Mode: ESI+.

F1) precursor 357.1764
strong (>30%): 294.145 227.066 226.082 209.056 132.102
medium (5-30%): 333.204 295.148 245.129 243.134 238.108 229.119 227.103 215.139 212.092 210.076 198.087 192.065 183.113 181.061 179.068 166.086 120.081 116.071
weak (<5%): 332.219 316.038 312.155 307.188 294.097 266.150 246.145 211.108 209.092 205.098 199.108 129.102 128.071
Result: C15H25N4O6+; most likely C15H24N4O6 as [M+H]+. No structure assigned. Confidence 0.95. RT 119 s.
Peak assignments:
116.071: C5H10NO2+
120.081: C8H10N+
129.102: C6H13N2O+
132.102: C6H14NO2+
166.086: C9H12NO2+
181.061: C8H9N2O3+
183.113: C9H15N2O2+
192.065: C10H10NO3+
198.087: C8H12N3O3+
199.108: C9H15N2O3+
209.056: C9H9N2O4+
210.076: C10H12NO4+
212.092: C10H14NO4+
215.139: C10H19N2O3+
226.082: C9H12N3O4+
227.066: C9H11N2O5+
227.103: C10H15N2O4+
229.119: C10H17N2O4+
238.108: C12H16NO4+
243.134: C11H19N2O4+
245.129: C14H17N2O2+
246.145: C10H20N3O4+
266.150: C13H20N3O3+ (loss of C2H5NO3)
294.145: C14H20N3O4+ (loss of CH5NO2)
312.155: C14H22N3O5+ (loss of CH3NO)

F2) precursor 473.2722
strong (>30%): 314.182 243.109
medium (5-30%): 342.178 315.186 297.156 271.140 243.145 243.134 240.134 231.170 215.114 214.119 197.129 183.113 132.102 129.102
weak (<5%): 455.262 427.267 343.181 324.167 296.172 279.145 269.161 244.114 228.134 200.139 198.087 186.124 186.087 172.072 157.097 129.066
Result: C20H37N6O7+; most likely C20H36N6O7 as [M+H]+. No structure assigned. Confidence 0.98. RT 122 s.
Peak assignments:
129.102: C6H13N2O+
132.102: C6H14NO2+
157.097: C7H13N2O2+
183.113: C9H15N2O2+
186.124: C8H16N3O2+
197.129: C10H17N2O2+
214.119: C9H16N3O3+
215.114: C8H15N4O3+
231.170: C11H23N2O3+
240.134: C11H18N3O3+
243.109: C9H15N4O4+
243.134: C11H19N2O4+
243.145: C10H19N4O3+
269.161: C12H21N4O3+
271.140: C11H19N4O4+
296.172: C13H22N5O3+
297.156: C13H21N4O4+
314.182: C13H24N5O4+
342.178: C14H24N5O5+

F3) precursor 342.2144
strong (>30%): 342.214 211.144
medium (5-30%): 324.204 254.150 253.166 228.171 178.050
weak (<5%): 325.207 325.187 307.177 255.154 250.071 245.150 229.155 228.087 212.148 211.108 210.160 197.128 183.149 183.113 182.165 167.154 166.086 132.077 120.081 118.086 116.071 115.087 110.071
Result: Best ion formula, uncertain: C15H28N5O4+. Confidence 0.73. RT 98 s.
Peak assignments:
178.050: C9H8NO3+
183.149: C10H19N2O+
197.128: C10H17N2O2+
210.160: C11H20N3O+
211.108: C10H15N2O3+
211.144: C11H19N2O2+
228.171: C11H22N3O2+
229.155: C11H21N2O3+
253.166: C12H21N4O2+ (loss of C3H7NO2)
254.150: C12H20N3O3+ (loss of C3H8N2O)
324.204: C15H26N5O3+ (loss of H2O)
325.187: C15H25N4O4+ (loss of NH3)
342.214: precursor

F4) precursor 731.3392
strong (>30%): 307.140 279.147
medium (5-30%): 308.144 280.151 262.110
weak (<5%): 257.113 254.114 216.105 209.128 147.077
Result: No annotation. RT 113 s.

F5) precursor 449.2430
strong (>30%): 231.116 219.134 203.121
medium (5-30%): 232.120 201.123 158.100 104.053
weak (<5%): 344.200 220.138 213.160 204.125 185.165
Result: C19H37N4O6S+; most likely C19H36N4O6S as [M+H]+. No structure assigned. Confidence 0.99. RT 122 s.
Peak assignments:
104.053: C4H10NS+
158.100: C8H16NS+
201.123: C9H17N2O3+
203.121: C9H19N2OS+
219.134: C9H19N2O4+
344.200: C16H30N3O3S+

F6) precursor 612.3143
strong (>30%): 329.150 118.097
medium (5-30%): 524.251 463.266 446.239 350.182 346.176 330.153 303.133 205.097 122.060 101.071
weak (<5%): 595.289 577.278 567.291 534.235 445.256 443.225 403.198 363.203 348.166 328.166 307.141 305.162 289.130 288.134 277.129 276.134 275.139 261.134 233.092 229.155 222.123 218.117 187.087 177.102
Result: C30H42N7O7+; most likely C30H41N7O7 as [M+H]+. No structure assigned. Confidence 0.92. RT 107 s.
Peak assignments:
101.071: C4H9N2O+
118.097: C4H12N3O+
122.060: C7H8NO+
205.097: C11H13N2O2+
218.117: C13H16NO2+
229.155: C11H21N2O3+
288.134: C15H18N3O3+
329.150: C18H21N2O4+
346.176: C18H24N3O4+
350.182: C16H24N5O4+
446.239: C22H32N5O5+
463.266: C22H35N6O5+
524.251: C27H34N5O6+ (loss of C3H8N2O)
595.289: C30H39N6O7+ (loss of NH3)

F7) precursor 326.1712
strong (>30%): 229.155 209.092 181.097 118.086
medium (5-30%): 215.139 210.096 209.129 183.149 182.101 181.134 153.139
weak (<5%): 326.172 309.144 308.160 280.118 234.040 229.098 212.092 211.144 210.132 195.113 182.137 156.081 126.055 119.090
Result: C15H24N3O5+; most likely C15H23N3O5 as [M+H]+. No structure assigned. Confidence 0.95. RT 102 s.
Peak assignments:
118.086: C5H12NO2+
153.139: C9H17N2+
156.081: C11H10N+
181.097: C9H13N2O2+
181.134: C10H17N2O+
183.149: C10H19N2O+
209.092: C10H13N2O3+
209.129: C11H17N2O2+
215.139: C10H19N2O3+
229.155: C11H21N2O3+ (loss of C4H3NO2)
326.172: precursor

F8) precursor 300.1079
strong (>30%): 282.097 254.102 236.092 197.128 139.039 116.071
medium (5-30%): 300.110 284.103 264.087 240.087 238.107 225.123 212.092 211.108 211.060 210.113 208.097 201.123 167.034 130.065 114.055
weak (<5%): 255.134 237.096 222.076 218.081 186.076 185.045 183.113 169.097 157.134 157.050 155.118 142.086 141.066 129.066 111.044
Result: C13H18NO7+; most likely C13H17NO7 as [M+H]+. No structure assigned. Class: Carboxylic acids and derivatives. Confidence 0.97. RT 105 s.
Peak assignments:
114.055: C5H8NO2+
116.071: C5H10NO2+
130.065: C9H8N+
139.039: C7H7O3+
167.034: C8H7O4+
185.045: C8H9O5+
208.097: C11H14NO3+ (loss of C2H4O4)
210.113: C11H16NO3+ (loss of C2H2O4)
211.060: C10H11O5+ (loss of C3H7NO2)
212.092: C10H14NO4+ (loss of C3H4O3)
218.081: C12H12NO3+ (loss of CH6O4)
236.092: C12H14NO4+ (loss of CH2O2 + H2O)
238.107: C12H16NO4+ (loss of CH2O3)
240.087: C11H14NO5+ (loss of C2H4O2)
254.102: C12H16NO5+ (loss of CH2O2)
264.087: C13H14NO5+ (loss of 2 H2O)
282.097: C13H16NO6+ (loss of H2O)
300.110: precursor

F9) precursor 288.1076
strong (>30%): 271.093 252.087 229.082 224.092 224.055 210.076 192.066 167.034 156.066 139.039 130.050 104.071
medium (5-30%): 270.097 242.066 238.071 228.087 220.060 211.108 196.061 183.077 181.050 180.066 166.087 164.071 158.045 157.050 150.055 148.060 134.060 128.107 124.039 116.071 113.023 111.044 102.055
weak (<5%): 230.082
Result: C12H18NO7+; most likely C12H17NO7 as [M+H]+. No structure assigned. Confidence 0.91. RT 97 s.
Peak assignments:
102.055: C4H8NO2+
104.071: C4H10NO2+
111.044: C6H7O2+
113.023: C5H5O3+
116.071: C5H10NO2+
124.039: C6H6NO2+
128.107: C7H14NO+
130.050: C5H8NO3+
134.060: C8H8NO+
139.039: C7H7O3+
148.060: C5H10NO4+
150.055: C8H8NO2+
156.066: C7H10NO3+
157.050: C7H9O4+
158.045: C6H8NO4+
164.071: C9H10NO2+
166.087: C9H12NO2+
167.034: C8H7O4+
180.066: C9H10NO3+
181.050: C9H9O4+
192.066: C10H10NO3+ (loss of C2H8O4)
196.061: C9H10NO4+ (loss of C3H8O3)
210.076: C10H12NO4+ (loss of C2H6O3)
220.060: C11H10NO4+ (loss of CH8O3)
224.055: C10H10NO5+ (loss of C2H8O2)
224.092: C11H14NO4+ (loss of CH2O2 + H2O)
228.087: C10H14NO5+ (loss of C2H4O2)
238.071: C11H12NO5+ (loss of CH6O2)
242.066: C10H12NO6+ (loss of C2H6O)
252.087: C12H14NO5+ (loss of 2 H2O)
270.097: C12H16NO6+ (loss of H2O)

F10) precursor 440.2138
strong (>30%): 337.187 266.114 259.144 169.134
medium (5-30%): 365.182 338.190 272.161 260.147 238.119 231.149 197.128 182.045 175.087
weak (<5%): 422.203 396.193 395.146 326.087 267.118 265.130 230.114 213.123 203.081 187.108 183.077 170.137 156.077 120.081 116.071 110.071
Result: C19H30N5O7+; most likely C19H29N5O7 as [M+H]+. No structure assigned. Class: Polypeptides. Confidence 0.91. RT 94 s.
Structure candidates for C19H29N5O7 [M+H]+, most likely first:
CC(C)C(NC(=O)C1CCCN1C(=O)CNC(=O)C1CCC(=O)N1)C(=O)NCC(=O)O (in silico) (22%)
none of these (78%)
Peak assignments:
120.081: C8H10N+
169.134: C9H17N2O+
175.087: C10H11N2O+
182.045: C8H8NO4+
183.077: C8H11N2O3+
197.128: C10H17N2O2+
231.149: C14H19N2O+
238.119: C11H16N3O3+
259.144: C15H19N2O2+
266.114: C12H16N3O4+
272.161: C12H22N3O4+
337.187: C16H25N4O4+
365.182: C17H25N4O5+ (loss of C2H5NO2)

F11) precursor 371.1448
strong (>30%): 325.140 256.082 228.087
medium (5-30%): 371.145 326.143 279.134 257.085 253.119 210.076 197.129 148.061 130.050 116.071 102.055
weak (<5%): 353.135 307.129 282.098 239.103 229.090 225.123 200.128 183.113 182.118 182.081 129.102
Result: C16H23N2O8+; most likely C16H22N2O8 as [M+H]+. No structure assigned. Class: Carboxylic acids and derivatives. Confidence 0.99. RT 111 s.
Peak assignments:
102.055: C4H8NO2+
116.071: C5H10NO2+
130.050: C5H8NO3+
148.061: C5H10NO4+
197.129: C10H17N2O2+
210.076: C10H12NO4+
228.087: C10H14NO5+
253.119: C12H17N2O4+
256.082: C11H14NO6+
279.134: C14H19N2O4+ (loss of C2H4O4)
325.140: C15H21N2O6+ (loss of CH2O2)
353.135: C16H21N2O7+ (loss of H2O)
371.145: precursor

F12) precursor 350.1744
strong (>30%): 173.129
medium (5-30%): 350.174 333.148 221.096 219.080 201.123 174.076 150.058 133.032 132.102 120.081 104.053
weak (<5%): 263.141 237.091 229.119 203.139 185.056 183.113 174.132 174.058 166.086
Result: C14H28N3O5S+; most likely C14H27N3O5S as [M+H]+. No structure assigned. Class: Carboxylic acids and derivatives. Confidence 0.92. RT 118 s.
Peak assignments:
104.053: C4H10NS+
120.081: C8H10N+
132.102: C6H14NO2+
133.032: C5H9O2S+
150.058: C5H12NO2S+
173.129: C8H17N2O2+
174.076: C7H12NO4+
201.123: C9H17N2O3+
219.080: C8H15N2O3S+
221.096: C8H17N2O3S+
333.148: C14H25N2O5S+ (loss of NH3)
350.174: precursor

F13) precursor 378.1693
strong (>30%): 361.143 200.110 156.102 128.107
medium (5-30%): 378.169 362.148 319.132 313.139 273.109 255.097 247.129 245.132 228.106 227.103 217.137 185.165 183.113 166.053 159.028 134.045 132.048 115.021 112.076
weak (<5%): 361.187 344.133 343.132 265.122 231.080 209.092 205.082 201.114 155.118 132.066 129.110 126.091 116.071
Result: Best ion formula, uncertain: C15H28N3O6S+. Confidence 0.81. RT 87 s.
Structure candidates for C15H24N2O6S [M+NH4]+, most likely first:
COC(=O)C1CSC(C(=O)OC)N1C(=O)CN1CC(C)OC(C)C1 (29%)
none of these (71%)
Peak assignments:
112.076: C6H10NO+
115.021: C5H7OS+
126.091: C7H12NO+
128.107: C7H14NO+
132.048: C5H10NOS+
134.045: C4H8NO4+
155.118: C8H15N2O+
156.102: C8H14NO2+
166.053: C5H12NO3S+
183.113: C9H15N2O2+
185.165: C10H21N2O+
200.110: C10H18NOS+
217.137: C10H21N2OS+
227.103: C10H15N2O4+
228.106: C11H18NO2S+
245.132: C11H21N2O2S+
247.129: C10H19N2O5+
255.097: C11H15N2O5+
273.109: C11H17N2O6+
313.139: C14H21N2O6+ (loss of CH7NS)
319.132: C13H23N2O5S+ (loss of C2H5NO)
361.143: C15H25N2O6S+ (loss of NH3)
378.169: precursor

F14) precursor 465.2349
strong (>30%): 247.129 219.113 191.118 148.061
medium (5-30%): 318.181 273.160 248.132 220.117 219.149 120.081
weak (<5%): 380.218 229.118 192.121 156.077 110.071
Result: C22H33N4O7+; most likely C22H32N4O7 as [M+H]+. No structure assigned. Class: Polypeptides. Confidence 1.00. RT 122 s.
Structure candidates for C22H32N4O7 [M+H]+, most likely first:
CC(N)C(=O)NC(Cc1ccccc1)C(=O)NC(C(=O)NC(CCC(=O)O)C(=O)O)C(C)C (in silico) (12%)
none of these (88%)
Peak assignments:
120.081: C8H10N+
148.061: C5H10NO4+
191.118: C11H15N2O+
219.113: C12H15N2O2+
219.149: C13H19N2O+
229.118: C10H17N2O4+
247.129: C10H19N2O5+
273.160: C16H21N2O2+
318.181: C17H24N3O3+

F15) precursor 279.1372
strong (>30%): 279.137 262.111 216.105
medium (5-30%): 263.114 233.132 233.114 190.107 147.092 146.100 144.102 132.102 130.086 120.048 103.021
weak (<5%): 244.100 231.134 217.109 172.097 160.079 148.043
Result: C11H23N2O4S+; most likely C11H22N2O4S as [M+H]+. No structure assigned. Confidence 0.99. RT 112 s.
Peak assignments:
103.021: C4H7OS+
120.048: C4H10NOS+
130.086: C6H12NO2+
132.102: C6H14NO2+
144.102: C7H14NO2+
146.100: C7H16NS+
147.092: C9H11N2+
172.097: C8H14NO3+
190.107: C8H16NO4+ (loss of C3H7NS)
216.105: C10H18NO2S+ (loss of CH5NO2)
233.132: C10H21N2O2S+ (loss of CH2O2)
262.111: C11H20NO4S+ (loss of NH3)
279.137: precursor

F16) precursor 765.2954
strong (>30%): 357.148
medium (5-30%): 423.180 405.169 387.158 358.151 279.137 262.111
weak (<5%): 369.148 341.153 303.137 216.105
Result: Not annotated. RT 108 s.

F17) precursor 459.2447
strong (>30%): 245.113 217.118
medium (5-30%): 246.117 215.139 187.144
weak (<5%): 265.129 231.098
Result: Ion formula C20H35N4O8+; adduct and structure open. Class: Polypeptides. Confidence 0.99. RT 91 s.
Peak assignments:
187.144: C9H19N2O2+
215.139: C10H19N2O3+
217.118: C9H17N2O4+
245.113: C10H17N2O5+

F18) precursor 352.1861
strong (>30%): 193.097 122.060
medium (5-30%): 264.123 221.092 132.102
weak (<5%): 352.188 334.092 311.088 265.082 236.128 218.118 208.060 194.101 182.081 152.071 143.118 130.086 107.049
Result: C17H26N3O5+; most likely C17H25N3O5 as [M+H]+. No structure assigned. Class: Carboxylic acids and derivatives. Confidence 0.95. RT 115 s.
Peak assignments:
122.060: C7H8NO+
130.086: C6H12NO2+
132.102: C6H14NO2+
143.118: C7H15N2O+
152.071: C8H10NO2+
193.097: C10H13N2O2+
221.092: C11H13N2O3+
236.128: C13H18NO3+
264.123: C14H18NO4+ (loss of C3H8N2O)
352.188: precursor

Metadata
Species: Streptomyces sp. BK042
Instrument: Q Exactive
Sample: extract: methanol-water (1:1); strain: Streptomyces sp. BK042; material: culture supernatant; method: C18 reverse phase, positive mode, Q Exactive; medium: R2A
Dataset: Populus trees 153 microbial isolates
MassIVE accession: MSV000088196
